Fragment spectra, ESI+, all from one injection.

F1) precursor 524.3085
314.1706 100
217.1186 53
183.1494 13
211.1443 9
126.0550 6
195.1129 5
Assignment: C25H42N5O7+; most likely C25H41N5O7 as [M+H]+. No structure assigned. Likely class: Polypeptides. RT 104 s.
Possible structures for C25H41N5O7 [M+H]+ (probability): CCC(C)C(NC(=O)C1CCCN1)C(=O)N1CCCC1C(=O)N1CCCC1C(=O)NC(C(=O)O)C(C)O (in silico) 0.16; CC(C)CC(NC(=O)C1CCCN1)C(=O)N1CCCC1C(=O)N1CCCC1C(=O)NC(C(=O)O)C(C)O (in silico) 0.08; none of these 0.76
Peak assignments: 126.0550 C6H8NO2+; 183.1494 C10H19N2O+; 195.1129 C10H15N2O2+; 211.1443 C11H19N2O2+; 217.1186 C9H17N2O4+; 314.1706 C14H24N3O5+

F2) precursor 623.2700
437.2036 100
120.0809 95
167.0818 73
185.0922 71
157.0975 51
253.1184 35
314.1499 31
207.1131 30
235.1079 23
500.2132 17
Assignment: C27H39N6O11+; most likely C27H38N6O11 as [M+H]+. No structure assigned. RT 109 s.
Peak assignments: 120.0809 C8H10N+; 157.0975 C7H13N2O2+; 167.0818 C8H11N2O2+; 185.0922 C8H13N2O3+; 207.1131 C11H15N2O2+; 235.1079 C12H15N2O3+; 314.1499 C17H20N3O3+

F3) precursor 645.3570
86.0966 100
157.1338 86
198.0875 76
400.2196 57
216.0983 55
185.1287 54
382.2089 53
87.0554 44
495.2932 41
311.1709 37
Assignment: C27H49N8O10+; most likely C27H48N8O10 as [M+H]+. No structure assigned. Likely class: Carboxylic acids and derivatives. RT 108 s.
Peak assignments: 86.0966 C5H12N+; 87.0554 C3H7N2O+; 157.1338 C8H17N2O+; 185.1287 C9H17N2O2+; 198.0875 C8H12N3O3+

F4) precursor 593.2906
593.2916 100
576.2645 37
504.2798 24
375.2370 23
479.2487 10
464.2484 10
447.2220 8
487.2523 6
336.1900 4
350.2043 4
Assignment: C25H42N6NaO9+; most likely C25H42N6O9 as [M+Na]+. No structure assigned. RT 105 s.
Peak assignments: 336.1900 C15H27N3NaO4+; 464.2484 C20H35N5NaO6+; 576.2645 C25H39N5NaO9+ loss of NH3; 593.2916 C25H42N6NaO9+ (precursor)

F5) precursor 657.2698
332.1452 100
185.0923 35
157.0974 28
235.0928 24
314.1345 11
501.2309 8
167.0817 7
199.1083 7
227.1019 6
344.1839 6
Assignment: C27H41N6O13+; most likely C27H40N6O13 as [M+H]+. No structure assigned. Likely class: Peptidomimetics. RT 105 s.
Possible structures for C27H40N6O13 [M+H]+ (probability): CC(C)C(NC(=O)C(CC(=O)O)NC(=O)C1CCC(=O)N1)C(=O)N1CCCC1C(=O)NC(CO)C(=O)NC(CCC(=O)O)C(=O)O (in silico) 0.22; none of these 0.78
Peak assignments: 157.0974 C7H13N2O2+; 167.0817 C8H11N2O2+; 185.0923 C8H13N2O3+; 199.1083 C9H15N2O3+; 227.1019 C10H15N2O4+; 314.1345 C13H20N3O6+

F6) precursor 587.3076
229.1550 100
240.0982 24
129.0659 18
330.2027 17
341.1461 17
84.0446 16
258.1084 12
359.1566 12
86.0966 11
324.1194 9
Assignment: C25H43N6O10+; most likely C25H42N6O10 as [M+H]+. No structure assigned. RT 107 s.
Peak assignments: 84.0446 C4H6NO+; 86.0966 C5H12N+; 129.0659 C5H9N2O2+; 229.1550 C11H21N2O3+; 240.0982 C10H14N3O4+; 258.1084 C10H16N3O5+; 324.1194 C14H18N3O6+; 330.2027 C15H28N3O5+; 359.1566 C14H23N4O7+

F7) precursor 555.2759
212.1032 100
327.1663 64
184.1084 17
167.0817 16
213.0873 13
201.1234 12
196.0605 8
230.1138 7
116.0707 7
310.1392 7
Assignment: C24H39N6O9+; most likely C24H38N6O9 as [M+H]+. No structure assigned. RT 106 s.
Possible structures for C24H38N6O9 [M+H]+ (probability): CCC(C)C(NC(=O)C(N)CC(=O)O)C(=O)N1CCCC1C(=O)NC(CC(N)=O)C(=O)N1CCCC1C(=O)O (in silico) 0.07; CC(C)CC(NC(=O)C(N)CC(=O)O)C(=O)N1CCCC1C(=O)NC(CC(N)=O)C(=O)N1CCCC1C(=O)O (in silico) 0.03; none of these 0.90
Peak assignments: 116.0707 C5H10NO2+; 167.0817 C8H11N2O2+; 184.1084 C8H14N3O2+; 196.0605 C9H10NO4+; 201.1234 C9H17N2O3+; 212.1032 C9H14N3O3+; 213.0873 C9H13N2O4+; 230.1138 C9H16N3O4+; 310.1392 C14H20N3O5+

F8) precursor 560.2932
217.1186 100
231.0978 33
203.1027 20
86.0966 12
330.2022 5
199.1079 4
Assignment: C24H42N5O10+; most likely C24H41N5O10 as [M+H]+. No structure assigned. Likely class: Polypeptides. RT 108 s.
Possible structures for C24H41N5O10 [M+H]+ (probability): CCC(C)C(NC(=O)C(CCC(=O)O)NC(=O)C(N)C(C)O)C(=O)N1CCCC1C(=O)NC(C(=O)O)C(C)O (in silico) 0.12; CC(C)CC(NC(=O)C(CCC(=O)O)NC(=O)C(N)C(C)O)C(=O)N1CCCC1C(=O)NC(C(=O)O)C(C)O (in silico) 0.07; none of these 0.81
Peak assignments: 86.0966 C5H12N+; 199.1079 C9H15N2O3+; 203.1027 C8H15N2O4+; 217.1186 C9H17N2O4+; 231.0978 C9H15N2O5+; 330.2022 C15H28N3O5+

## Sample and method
Source: Bacillus subtilis
Mass spectrometer: Q-Exactive
This injection: genotype: surfactin (srf) knockout
Data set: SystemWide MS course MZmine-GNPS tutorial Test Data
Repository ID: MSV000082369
